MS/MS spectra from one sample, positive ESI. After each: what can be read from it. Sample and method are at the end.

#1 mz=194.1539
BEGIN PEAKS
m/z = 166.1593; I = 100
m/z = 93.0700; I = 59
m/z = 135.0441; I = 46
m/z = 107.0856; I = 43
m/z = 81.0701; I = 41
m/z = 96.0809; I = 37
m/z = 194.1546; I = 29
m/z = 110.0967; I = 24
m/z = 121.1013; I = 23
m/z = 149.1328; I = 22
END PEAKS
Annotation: The ion is C12H20NO+. Elutes at 489 s.
Peak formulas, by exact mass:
- 81.0701 C6H9+
- 93.0700 C7H9+
- 96.0809 C6H10N+ (C6H10O lost)
- 107.0856 C8H11+ (C4H9NO lost)
- 110.0967 C7H12N+ (C5H8O lost)
- 121.1013 C9H13+ (C3H7NO lost)
- 149.1328 C11H17+ (CH3NO lost)
- 166.1593 C11H20N+ (CO lost)
- 194.1546 precursor

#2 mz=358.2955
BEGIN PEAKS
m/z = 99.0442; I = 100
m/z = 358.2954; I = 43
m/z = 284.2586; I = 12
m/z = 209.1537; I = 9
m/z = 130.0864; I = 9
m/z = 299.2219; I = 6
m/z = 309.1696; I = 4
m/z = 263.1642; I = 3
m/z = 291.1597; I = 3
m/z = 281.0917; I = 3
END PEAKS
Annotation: The ion is C20H40NO4+. Elutes at 566 s.
Peak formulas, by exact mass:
- 99.0442 C5H7O2+
- 130.0864 C6H12NO2+
- 284.2586 C17H34NO2+ (C3H6O2 lost)
- 299.2219 C17H31O4+ (C3H9N lost)
- 358.2954 precursor

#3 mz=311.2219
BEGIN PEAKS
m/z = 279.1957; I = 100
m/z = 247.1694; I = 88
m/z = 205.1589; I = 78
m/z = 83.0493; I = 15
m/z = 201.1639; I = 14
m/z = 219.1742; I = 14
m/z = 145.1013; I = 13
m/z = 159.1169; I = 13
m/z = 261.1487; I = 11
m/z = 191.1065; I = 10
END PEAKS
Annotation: Likely formula C18H30O4 ([M+H]+, ion C18H31O4+). Elutes at 608 s.
Peak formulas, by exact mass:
- 83.0493 C5H7O+
- 145.1013 C11H13+
- 159.1169 C12H15+
- 201.1639 C15H21+
- 205.1589 C14H21O+
- 219.1742 C15H23O+ (C3H8O3 lost)
- 247.1694 C16H23O2+ (C2H8O2 lost)
- 279.1957 C17H27O3+ (CH4O lost)

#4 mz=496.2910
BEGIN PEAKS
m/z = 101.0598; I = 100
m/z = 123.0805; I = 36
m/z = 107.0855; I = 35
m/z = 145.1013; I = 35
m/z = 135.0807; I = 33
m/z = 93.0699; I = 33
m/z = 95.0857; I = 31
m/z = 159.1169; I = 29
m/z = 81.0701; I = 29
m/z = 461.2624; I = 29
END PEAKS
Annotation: Likely formula C26H38O8 ([M+NH4]+, ion C26H42NO8+). Elutes at 567 s.
Peak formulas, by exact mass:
- 81.0701 C6H9+
- 93.0699 C7H9+
- 95.0857 C7H11+
- 101.0598 C5H9O2+
- 107.0855 C8H11+
- 123.0805 C8H11O+
- 135.0807 C9H11O+
- 145.1013 C11H13+
- 159.1169 C12H15+

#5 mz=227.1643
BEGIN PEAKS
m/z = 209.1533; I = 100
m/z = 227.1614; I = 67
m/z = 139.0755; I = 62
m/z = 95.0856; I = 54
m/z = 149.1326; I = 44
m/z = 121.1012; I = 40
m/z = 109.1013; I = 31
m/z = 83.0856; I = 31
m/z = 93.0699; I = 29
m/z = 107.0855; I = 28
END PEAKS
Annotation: Not annotated. Elutes at 582 s.

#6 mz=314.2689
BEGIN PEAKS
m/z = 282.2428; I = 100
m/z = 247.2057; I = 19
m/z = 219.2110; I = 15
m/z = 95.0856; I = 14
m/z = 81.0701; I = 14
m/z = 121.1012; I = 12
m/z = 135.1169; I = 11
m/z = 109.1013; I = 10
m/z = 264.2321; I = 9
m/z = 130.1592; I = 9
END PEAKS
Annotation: Likely formula C18H35NO3 ([M+H]+, ion C18H36NO3+). Elutes at 624 s.
Peak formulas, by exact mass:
- 81.0701 C6H9+
- 95.0856 C7H11+
- 109.1013 C8H13+
- 121.1012 C9H13+
- 130.1592 C8H20N+
- 135.1169 C10H15+
- 219.2110 C16H27+ (C2H9NO3 lost)
- 247.2057 C17H27O+ (CH9NO2 lost)
- 264.2321 C17H30NO+ (CH6O2 lost)
- 282.2428 C17H32NO2+ (CH4O lost)

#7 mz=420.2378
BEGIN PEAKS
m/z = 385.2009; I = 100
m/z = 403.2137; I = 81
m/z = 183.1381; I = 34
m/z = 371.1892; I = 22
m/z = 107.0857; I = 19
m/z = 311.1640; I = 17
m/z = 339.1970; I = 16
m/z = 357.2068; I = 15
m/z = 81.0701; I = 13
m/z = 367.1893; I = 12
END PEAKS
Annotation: Likely formula C23H30O6 ([M+NH4]+, ion C23H34NO6+). Elutes at 523 s.
Peak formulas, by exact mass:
- 81.0701 C6H9+
- 107.0857 C8H11+
- 183.1381 C11H19O2+
- 311.1640 C20H23O3+
- 339.1970 C22H27O3+ (CH7NO3 lost)
- 357.2068 C22H29O4+ (CH5NO2 lost)
- 367.1893 C23H27O4+ (2 H2O + NH3 lost)
- 385.2009 C23H29O5+ (H2O + NH3 lost)

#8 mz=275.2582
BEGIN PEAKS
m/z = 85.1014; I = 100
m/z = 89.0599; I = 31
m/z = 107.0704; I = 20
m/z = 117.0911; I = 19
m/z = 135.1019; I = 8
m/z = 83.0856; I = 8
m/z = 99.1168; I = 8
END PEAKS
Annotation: Likely formula C16H34O3 ([M+H]+, ion C16H35O3+). Elutes at 648 s.
Chance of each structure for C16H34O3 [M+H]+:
- 0.30 2-(2-dodecoxyethoxy)ethanol, CCCCCCCCCCCCOCCOCCO
- 0.70 other
Peak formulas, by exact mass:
- 83.0856 C6H11+
- 85.1014 C6H13+
- 99.1168 C7H15+
- 107.0704 C4H11O3+
- 117.0911 C6H13O2+
- 135.1019 C6H15O3+

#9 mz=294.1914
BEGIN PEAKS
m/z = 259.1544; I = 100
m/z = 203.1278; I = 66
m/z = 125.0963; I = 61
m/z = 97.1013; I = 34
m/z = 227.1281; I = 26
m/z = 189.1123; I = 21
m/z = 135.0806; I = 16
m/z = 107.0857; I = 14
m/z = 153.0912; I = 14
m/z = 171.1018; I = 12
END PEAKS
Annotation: Likely formula C13H24O6 ([M+NH4]+, ion C13H28NO6+). Elutes at 380 s.
Chance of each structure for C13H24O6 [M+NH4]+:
- 0.09 9-O-(2,3-dihydroxypropyl) 1-O-methyl nonanedioate, COC(=O)CCCCCCCC(=O)OCC(O)CO (in silico)
- 0.03 COC(=O)CCCCCCCC(=O)OC(CO)CO (in silico)
- 0.88 other
Peak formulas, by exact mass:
- 97.1013 C7H13+
- 107.0857 C8H11+
- 125.0963 C8H13O+
- 135.0806 C9H11O+
- 153.0912 C9H13O2+
- 189.1123 C9H17O4+
- 203.1278 C10H19O4+ (C3H9NO2 lost)
- 227.1281 C12H19O4+ (CH9NO2 lost)
- 259.1544 C13H23O5+ (H2O + NH3 lost)

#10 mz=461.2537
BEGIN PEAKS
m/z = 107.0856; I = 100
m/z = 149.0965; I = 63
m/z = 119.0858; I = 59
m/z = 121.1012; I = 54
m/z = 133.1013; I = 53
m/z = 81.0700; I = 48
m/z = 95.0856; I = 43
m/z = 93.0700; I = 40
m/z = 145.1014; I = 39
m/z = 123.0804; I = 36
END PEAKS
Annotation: The ion is C26H37O7+. Elutes at 585 s.
Peak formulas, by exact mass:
- 81.0700 C6H9+
- 93.0700 C7H9+
- 95.0856 C7H11+
- 107.0856 C8H11+
- 119.0858 C9H11+
- 121.1012 C9H13+
- 123.0804 C8H11O+
- 133.1013 C10H13+
- 145.1014 C11H13+
- 149.0965 C10H13O+

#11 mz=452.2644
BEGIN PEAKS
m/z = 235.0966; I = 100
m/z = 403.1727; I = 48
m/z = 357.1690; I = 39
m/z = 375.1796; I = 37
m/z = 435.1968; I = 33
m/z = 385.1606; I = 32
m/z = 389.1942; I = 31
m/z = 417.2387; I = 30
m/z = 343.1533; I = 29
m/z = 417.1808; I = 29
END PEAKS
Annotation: The ion is C24H38NO7+. Elutes at 524 s.
Peak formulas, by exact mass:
- 235.0966 C13H15O4+
- 357.1690 C21H25O5+ (C3H13NO2 lost)
- 375.1796 C21H27O6+ (C3H11NO lost)

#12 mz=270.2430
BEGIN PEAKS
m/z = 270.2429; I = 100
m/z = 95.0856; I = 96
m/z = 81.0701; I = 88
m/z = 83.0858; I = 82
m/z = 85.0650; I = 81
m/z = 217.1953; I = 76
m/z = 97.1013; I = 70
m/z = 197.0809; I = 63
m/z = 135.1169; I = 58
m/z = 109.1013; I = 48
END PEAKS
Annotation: The ion is C16H32NO2+. Elutes at 582 s.
Peak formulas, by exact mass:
- 81.0701 C6H9+
- 83.0858 C6H11+
- 85.0650 C5H9O+
- 95.0856 C7H11+
- 97.1013 C7H13+
- 109.1013 C8H13+
- 135.1169 C10H15+
- 217.1953 C16H25+ (2 H2O + NH3 lost)
- 270.2429 precursor

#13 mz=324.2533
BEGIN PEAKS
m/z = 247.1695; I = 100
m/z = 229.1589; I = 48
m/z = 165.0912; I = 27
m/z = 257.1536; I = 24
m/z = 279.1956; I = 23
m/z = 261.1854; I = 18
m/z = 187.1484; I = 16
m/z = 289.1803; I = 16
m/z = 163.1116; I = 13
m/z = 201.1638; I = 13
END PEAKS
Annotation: The ion is C19H34NO3+. Elutes at 618 s.
Peak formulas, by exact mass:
- 163.1116 C11H15O+
- 165.0912 C10H13O2+
- 229.1589 C16H21O+ (C3H13NO2 lost)
- 247.1695 C16H23O2+ (C3H11NO lost)
- 261.1854 C17H25O2+ (C2H9NO lost)
- 279.1956 C17H27O3+ (C2H7N lost)

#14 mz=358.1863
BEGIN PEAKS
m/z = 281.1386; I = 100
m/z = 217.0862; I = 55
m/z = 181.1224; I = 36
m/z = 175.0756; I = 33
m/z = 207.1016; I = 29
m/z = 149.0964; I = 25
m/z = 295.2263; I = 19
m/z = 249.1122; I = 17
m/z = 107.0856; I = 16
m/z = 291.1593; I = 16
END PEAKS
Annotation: Likely formula C17H24O7 ([M+NH4]+, ion C17H28NO7+). Elutes at 560 s.
Peak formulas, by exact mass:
- 107.0856 C8H11+
- 149.0964 C10H13O+
- 175.0756 C11H11O2+
- 181.1224 C11H17O2+
- 207.1016 C12H15O3+
- 249.1122 C14H17O4+
- 281.1386 C15H21O5+ (C2H7NO2 lost)

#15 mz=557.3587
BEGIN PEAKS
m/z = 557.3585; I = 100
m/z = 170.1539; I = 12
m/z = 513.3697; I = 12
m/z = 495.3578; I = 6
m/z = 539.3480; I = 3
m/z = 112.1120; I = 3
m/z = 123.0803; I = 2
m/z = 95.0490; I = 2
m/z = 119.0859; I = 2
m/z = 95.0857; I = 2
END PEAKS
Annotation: The ion is C32H49N2O6+. Elutes at 451 s.
Peak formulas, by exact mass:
- 95.0490 C6H7O+
- 95.0857 C7H11+
- 112.1120 C7H14N+
- 119.0859 C9H11+
- 123.0803 C8H11O+
- 170.1539 C10H20NO+
- 495.3578 C31H47N2O3+ (CH2O3 lost)
- 513.3697 C31H49N2O4+ (CO2 lost)
- 539.3480 C32H47N2O5+ (H2O lost)
- 557.3585 precursor

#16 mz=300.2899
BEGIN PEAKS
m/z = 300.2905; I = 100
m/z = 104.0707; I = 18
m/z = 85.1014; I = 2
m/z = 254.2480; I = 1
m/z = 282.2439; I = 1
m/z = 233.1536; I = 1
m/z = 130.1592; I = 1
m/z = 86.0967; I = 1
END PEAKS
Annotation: The ion is C18H38NO2+. Elutes at 580 s.
Peak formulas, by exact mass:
- 85.1014 C6H13+
- 104.0707 C4H10NO2+
- 254.2480 C16H32NO+ (C2H6O lost)
- 300.2905 precursor

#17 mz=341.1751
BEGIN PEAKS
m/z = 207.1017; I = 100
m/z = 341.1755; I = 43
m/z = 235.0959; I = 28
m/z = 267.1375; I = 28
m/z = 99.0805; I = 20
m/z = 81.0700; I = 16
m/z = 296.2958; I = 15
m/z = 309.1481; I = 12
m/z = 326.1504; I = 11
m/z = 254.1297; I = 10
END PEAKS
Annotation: Tentative composition C21H25O4+. Elutes at 590 s.
Peak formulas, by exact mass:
- 81.0700 C6H9+
- 99.0805 C6H11O+
- 207.1017 C12H15O3+
- 235.0959 C13H15O4+
- 267.1375 C18H19O2+ (C3H6O2 lost)
- 309.1481 C20H21O3+ (CH4O lost)
- 326.1504 C20H22O4+•
- 341.1755 precursor

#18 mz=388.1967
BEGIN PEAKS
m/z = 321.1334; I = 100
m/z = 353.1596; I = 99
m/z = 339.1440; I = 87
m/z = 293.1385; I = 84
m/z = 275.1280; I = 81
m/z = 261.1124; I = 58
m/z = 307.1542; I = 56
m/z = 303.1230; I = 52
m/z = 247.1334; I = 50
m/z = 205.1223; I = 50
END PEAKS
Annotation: Likely formula C18H26O8 ([M+NH4]+, ion C18H30NO8+). Elutes at 404 s.
Peak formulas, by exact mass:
- 205.1223 C13H17O2+
- 247.1334 C15H19O3+
- 261.1124 C15H17O4+
- 275.1280 C16H19O4+
- 293.1385 C16H21O5+ (C2H9NO3 lost)
- 303.1230 C17H19O5+ (CH11NO3 lost)
- 307.1542 C17H23O5+ (CH7NO3 lost)
- 321.1334 C17H21O6+ (CH9NO2 lost)
- 339.1440 C17H23O7+ (CH7NO lost)
- 353.1596 C18H25O7+ (H2O + NH3 lost)

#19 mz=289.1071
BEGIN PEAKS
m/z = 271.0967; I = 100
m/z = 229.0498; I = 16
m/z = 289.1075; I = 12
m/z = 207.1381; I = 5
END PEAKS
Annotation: C16H17O5+ fits the precursor and fragments; [M+H]+ of C16H16O5. Structure not assigned. Elutes at 551 s.
Peak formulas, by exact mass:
- 229.0498 C13H9O4+ (C3H8O lost)
- 271.0967 C16H15O4+ (H2O lost)
- 289.1075 precursor

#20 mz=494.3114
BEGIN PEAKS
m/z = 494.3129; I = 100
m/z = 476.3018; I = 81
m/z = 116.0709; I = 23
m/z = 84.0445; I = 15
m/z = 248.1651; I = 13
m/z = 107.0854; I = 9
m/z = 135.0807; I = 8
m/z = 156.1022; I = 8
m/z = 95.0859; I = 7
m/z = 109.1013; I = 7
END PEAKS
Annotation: The ion is C27H44NO7+. Elutes at 526 s.
Peak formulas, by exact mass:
- 84.0445 C4H6NO+
- 95.0859 C7H11+
- 107.0854 C8H11+
- 109.1013 C8H13+
- 116.0709 C5H10NO2+
- 135.0807 C9H11O+
- 156.1022 C8H14NO2+
- 248.1651 C15H22NO2+
- 476.3018 C27H42NO6+ (H2O lost)
- 494.3129 precursor

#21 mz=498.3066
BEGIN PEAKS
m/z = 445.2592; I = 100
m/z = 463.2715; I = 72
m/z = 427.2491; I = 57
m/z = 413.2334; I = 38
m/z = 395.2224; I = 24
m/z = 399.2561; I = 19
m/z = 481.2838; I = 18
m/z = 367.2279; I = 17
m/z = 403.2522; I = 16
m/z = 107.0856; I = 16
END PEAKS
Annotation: Likely formula C26H40O8 ([M+NH4]+, ion C26H44NO8+). Elutes at 573 s.
Peak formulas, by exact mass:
- 107.0856 C8H11+
- 367.2279 C24H31O3+
- 395.2224 C25H31O4+
- 413.2334 C25H33O5+ (CH11NO3 lost)
- 427.2491 C26H35O5+ (H9NO3 lost)
- 445.2592 C26H37O6+ (2 H2O + NH3 lost)

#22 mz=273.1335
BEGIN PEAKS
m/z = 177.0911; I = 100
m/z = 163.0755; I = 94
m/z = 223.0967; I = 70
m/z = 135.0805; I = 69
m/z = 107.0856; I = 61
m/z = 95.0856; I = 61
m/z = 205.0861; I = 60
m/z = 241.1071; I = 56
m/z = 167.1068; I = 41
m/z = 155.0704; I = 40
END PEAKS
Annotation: Likely formula C13H20O6 ([M+H]+, ion C13H21O6+). Elutes at 423 s.
Peak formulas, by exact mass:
- 95.0856 C7H11+
- 107.0856 C8H11+
- 135.0805 C9H11O+
- 155.0704 C8H11O3+
- 163.0755 C10H11O2+
- 167.1068 C10H15O2+
- 177.0911 C11H13O2+ (C2H8O4 lost)
- 205.0861 C12H13O3+ (CH8O3 lost)
- 223.0967 C12H15O4+ (CH6O2 lost)
- 241.1071 C12H17O5+ (CH4O lost)

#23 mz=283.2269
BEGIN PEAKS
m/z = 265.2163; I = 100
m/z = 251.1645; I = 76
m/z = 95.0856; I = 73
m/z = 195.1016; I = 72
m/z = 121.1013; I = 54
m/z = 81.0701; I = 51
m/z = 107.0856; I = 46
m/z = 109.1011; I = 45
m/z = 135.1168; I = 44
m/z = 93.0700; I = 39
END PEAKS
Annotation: The ion is C17H31O3+. Elutes at 615 s.
Peak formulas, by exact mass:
- 81.0701 C6H9+
- 93.0700 C7H9+
- 95.0856 C7H11+
- 107.0856 C8H11+
- 109.1011 C8H13+
- 121.1013 C9H13+
- 135.1168 C10H15+
- 265.2163 C17H29O2+ (H2O lost)

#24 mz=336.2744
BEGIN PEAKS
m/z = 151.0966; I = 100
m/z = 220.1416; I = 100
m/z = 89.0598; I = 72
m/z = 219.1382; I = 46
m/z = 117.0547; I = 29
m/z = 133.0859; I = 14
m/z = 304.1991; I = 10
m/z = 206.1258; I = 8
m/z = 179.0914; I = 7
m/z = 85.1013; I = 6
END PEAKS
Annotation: Likely formula C17H34O5 ([M+NH4]+, ion C17H38NO5+). Elutes at 642 s.
Peak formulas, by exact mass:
- 85.1013 C6H13+
- 117.0547 C5H9O3+
- 151.0966 C6H15O4+
- 179.0914 C7H15O5+

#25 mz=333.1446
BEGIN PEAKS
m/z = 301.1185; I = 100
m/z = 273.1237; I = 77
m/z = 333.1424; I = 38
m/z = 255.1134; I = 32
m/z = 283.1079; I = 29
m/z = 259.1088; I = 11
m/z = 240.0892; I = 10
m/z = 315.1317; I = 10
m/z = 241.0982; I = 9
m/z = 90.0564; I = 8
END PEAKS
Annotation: Likely formula C17H20N2O5 ([M+H]+, ion C17H21N2O5+). Elutes at 361 s.
Peak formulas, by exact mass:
- 240.0892 C14H12N2O2+•
- 241.0982 C14H13N2O2+ (C3H8O3 lost)
- 255.1134 C15H15N2O2+ (C2H6O3 lost)
- 259.1088 C14H15N2O3+ (C3H6O2 lost)
- 273.1237 C15H17N2O3+ (C2H4O2 lost)
- 283.1079 C16H15N2O3+ (CH6O2 lost)
- 301.1185 C16H17N2O4+ (CH4O lost)
- 333.1424 precursor

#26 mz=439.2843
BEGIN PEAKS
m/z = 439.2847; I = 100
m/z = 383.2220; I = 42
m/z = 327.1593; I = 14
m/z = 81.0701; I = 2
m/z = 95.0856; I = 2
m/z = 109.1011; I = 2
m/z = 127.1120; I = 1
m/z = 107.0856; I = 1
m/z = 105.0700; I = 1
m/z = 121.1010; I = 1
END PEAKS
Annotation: Tentative composition C28H39O4+. Elutes at 625 s.
Peak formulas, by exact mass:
- 81.0701 C6H9+
- 95.0856 C7H11+
- 327.1593 C20H23O4+
- 383.2220 C24H31O4+ (C4H8 lost)
- 439.2847 precursor

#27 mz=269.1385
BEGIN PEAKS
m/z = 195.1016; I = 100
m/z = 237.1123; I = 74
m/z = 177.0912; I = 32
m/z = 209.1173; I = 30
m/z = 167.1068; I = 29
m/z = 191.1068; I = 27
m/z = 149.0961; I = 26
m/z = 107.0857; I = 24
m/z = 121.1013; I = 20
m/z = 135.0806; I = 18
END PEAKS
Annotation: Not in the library, but it fragments like Methyl jasmonate (CCC=CCC1C(=O)CCC1CC(=O)OC) offset by +43.9898 = +CO2. Formula C14H20O5, [M+H]+. The scaffold is a hypothesis. Elutes at 433 s.
Peak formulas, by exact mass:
- 107.0857 C8H11+
- 121.1013 C9H13+
- 149.0961 C10H13O+
- 167.1068 C10H15O2+
- 177.0912 C11H13O2+ (C3H8O3 lost)
- 191.1068 C12H15O2+ (C2H6O3 lost)
- 195.1016 C11H15O3+ (C3H6O2 lost)
- 209.1173 C12H17O3+ (C2H4O2 lost)
- 237.1123 C13H17O4+ (CH4O lost)

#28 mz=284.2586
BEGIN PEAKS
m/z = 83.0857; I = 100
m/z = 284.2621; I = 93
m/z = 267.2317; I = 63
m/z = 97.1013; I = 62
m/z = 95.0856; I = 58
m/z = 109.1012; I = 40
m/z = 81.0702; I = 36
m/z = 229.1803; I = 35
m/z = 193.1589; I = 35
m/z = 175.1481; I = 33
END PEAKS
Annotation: The ion is C17H34NO2+. Elutes at 600 s.
Peak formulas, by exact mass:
- 81.0702 C6H9+
- 83.0857 C6H11+
- 95.0856 C7H11+
- 97.1013 C7H13+
- 109.1012 C8H13+
- 267.2317 C17H31O2+ (NH3 lost)
- 284.2621 precursor

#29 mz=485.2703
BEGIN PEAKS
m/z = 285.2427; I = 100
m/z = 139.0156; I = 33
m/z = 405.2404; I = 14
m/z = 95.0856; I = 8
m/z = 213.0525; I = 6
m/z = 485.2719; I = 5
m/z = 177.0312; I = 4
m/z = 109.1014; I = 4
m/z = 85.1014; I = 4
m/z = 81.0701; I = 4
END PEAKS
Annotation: No confident match or formula. Elutes at 570 s.

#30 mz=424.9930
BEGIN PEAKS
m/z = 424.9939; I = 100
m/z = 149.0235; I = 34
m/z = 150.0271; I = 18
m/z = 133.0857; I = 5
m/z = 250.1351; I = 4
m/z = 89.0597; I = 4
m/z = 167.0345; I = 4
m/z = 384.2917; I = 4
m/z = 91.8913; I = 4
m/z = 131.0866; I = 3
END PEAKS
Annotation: Not annotated. Elutes at 652 s.

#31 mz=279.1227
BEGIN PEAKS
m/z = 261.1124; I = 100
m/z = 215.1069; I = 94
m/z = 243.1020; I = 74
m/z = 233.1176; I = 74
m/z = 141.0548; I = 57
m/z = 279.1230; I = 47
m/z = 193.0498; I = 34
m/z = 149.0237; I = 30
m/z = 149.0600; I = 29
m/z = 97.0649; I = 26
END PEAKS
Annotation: The ion is C15H19O5+. Elutes at 454 s.
Peak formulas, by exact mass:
- 97.0649 C6H9O+
- 141.0548 C7H9O3+
- 149.0237 C8H5O3+
- 149.0600 C9H9O2+
- 193.0498 C10H9O4+ (C5H10O lost)
- 215.1069 C14H15O2+ (CH2O2 + H2O lost)
- 233.1176 C14H17O3+ (CH2O2 lost)
- 243.1020 C15H15O3+ (2 H2O lost)
- 261.1124 C15H17O4+ (H2O lost)
- 279.1230 precursor

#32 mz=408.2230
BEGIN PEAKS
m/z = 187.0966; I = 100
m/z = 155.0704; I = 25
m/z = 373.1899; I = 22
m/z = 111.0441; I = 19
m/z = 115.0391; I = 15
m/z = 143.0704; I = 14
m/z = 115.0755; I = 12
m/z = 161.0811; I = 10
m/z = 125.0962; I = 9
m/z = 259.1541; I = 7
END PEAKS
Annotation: Likely formula C18H30O9 ([M+NH4]+, ion C18H34NO9+). Elutes at 505 s.
Peak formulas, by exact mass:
- 111.0441 C6H7O2+
- 115.0391 C5H7O3+
- 115.0755 C6H11O2+
- 125.0962 C8H13O+
- 143.0704 C7H11O3+
- 155.0704 C8H11O3+
- 161.0811 C7H13O4+
- 187.0966 C9H15O4+
- 259.1541 C13H23O5+

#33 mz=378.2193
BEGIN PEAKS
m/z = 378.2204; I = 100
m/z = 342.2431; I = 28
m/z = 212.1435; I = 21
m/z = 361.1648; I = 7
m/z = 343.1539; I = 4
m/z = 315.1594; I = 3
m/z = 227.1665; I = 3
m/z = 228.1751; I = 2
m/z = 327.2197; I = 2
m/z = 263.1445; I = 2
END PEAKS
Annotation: Unknown. Elutes at 420 s.

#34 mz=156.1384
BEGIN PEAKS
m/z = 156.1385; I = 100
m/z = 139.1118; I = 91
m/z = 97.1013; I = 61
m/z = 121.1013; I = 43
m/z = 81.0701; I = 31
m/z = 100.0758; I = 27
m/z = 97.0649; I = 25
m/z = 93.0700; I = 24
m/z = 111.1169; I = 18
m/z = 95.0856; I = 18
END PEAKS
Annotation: The ion is C9H18NO+. Elutes at 385 s.
Peak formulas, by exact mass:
- 81.0701 C6H9+ (C3H9NO lost)
- 93.0700 C7H9+ (C2H9NO lost)
- 95.0856 C7H11+ (C2H7NO lost)
- 97.0649 C6H9O+ (C3H9N lost)
- 97.1013 C7H13+ (C2H5NO lost)
- 100.0758 C5H10NO+ (C4H8 lost)
- 111.1169 C8H15+ (CH3NO lost)
- 121.1013 C9H13+ (H2O + NH3 lost)
- 139.1118 C9H15O+ (NH3 lost)
- 156.1385 precursor

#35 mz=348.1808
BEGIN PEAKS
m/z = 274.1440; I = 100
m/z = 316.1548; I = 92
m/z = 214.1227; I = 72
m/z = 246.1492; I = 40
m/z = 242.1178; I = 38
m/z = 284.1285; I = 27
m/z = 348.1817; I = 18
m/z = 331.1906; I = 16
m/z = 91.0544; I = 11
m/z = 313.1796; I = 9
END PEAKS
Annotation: The ion is C19H26NO5+. Elutes at 519 s.
Peak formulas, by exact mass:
- 91.0544 C7H7+
- 214.1227 C14H16NO+
- 242.1178 C15H16NO2+
- 246.1492 C15H20NO2+
- 274.1440 C16H20NO3+ (C3H6O2 lost)
- 284.1285 C17H18NO3+ (C2H8O2 lost)
- 316.1548 C18H22NO4+ (CH4O lost)
- 348.1817 precursor

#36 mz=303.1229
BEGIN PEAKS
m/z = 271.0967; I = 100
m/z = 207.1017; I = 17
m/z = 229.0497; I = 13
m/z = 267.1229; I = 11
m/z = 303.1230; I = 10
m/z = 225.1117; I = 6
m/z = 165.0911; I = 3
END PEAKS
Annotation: Best formula C17H18O5 as [M+H]+; not identified further. Elutes at 583 s.
Peak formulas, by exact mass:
- 207.1017 C12H15O3+ (C5H4O2 lost)
- 229.0497 C13H9O4+ (C4H10O lost)
- 271.0967 C16H15O4+ (CH4O lost)
- 303.1230 precursor

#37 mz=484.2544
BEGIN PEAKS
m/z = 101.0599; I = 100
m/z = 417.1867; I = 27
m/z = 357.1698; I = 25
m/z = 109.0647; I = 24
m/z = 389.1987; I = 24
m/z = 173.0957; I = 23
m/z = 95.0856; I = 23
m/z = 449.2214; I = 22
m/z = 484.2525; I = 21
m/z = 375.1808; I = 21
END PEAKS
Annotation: Likely formula C24H34O9 ([M+NH4]+, ion C24H38NO9+). Elutes at 514 s.
Peak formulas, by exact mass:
- 95.0856 C7H11+
- 101.0599 C5H9O2+
- 109.0647 C7H9O+
- 173.0957 C12H13O+
- 357.1698 C21H25O5+
- 375.1808 C21H27O6+
- 484.2525 precursor

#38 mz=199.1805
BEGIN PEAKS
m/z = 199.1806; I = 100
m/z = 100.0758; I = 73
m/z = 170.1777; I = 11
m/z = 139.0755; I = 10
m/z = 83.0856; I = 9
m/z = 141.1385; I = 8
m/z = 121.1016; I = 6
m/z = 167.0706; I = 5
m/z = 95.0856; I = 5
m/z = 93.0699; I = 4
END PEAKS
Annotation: Likely formula C11H22N2O ([M+H]+, ion C11H23N2O+). Elutes at 446 s.
Peak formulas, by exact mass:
- 83.0856 C6H11+
- 93.0699 C7H9+
- 95.0856 C7H11+
- 100.0758 C5H10NO+ (C6H13N lost)
- 121.1016 C9H13+ (C2H10N2O lost)
- 141.1385 C8H17N2+ (C3H6O lost)
- 199.1806 precursor

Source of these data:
Source given for the study: Ocean Environmental Samples
Acquired on: Q Exactive
Study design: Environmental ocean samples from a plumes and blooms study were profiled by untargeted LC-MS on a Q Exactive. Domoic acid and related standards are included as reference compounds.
Sample: method: Q Exactive LC-MS
Project: 220420 PlumesBlooms EnvMetabOrbi
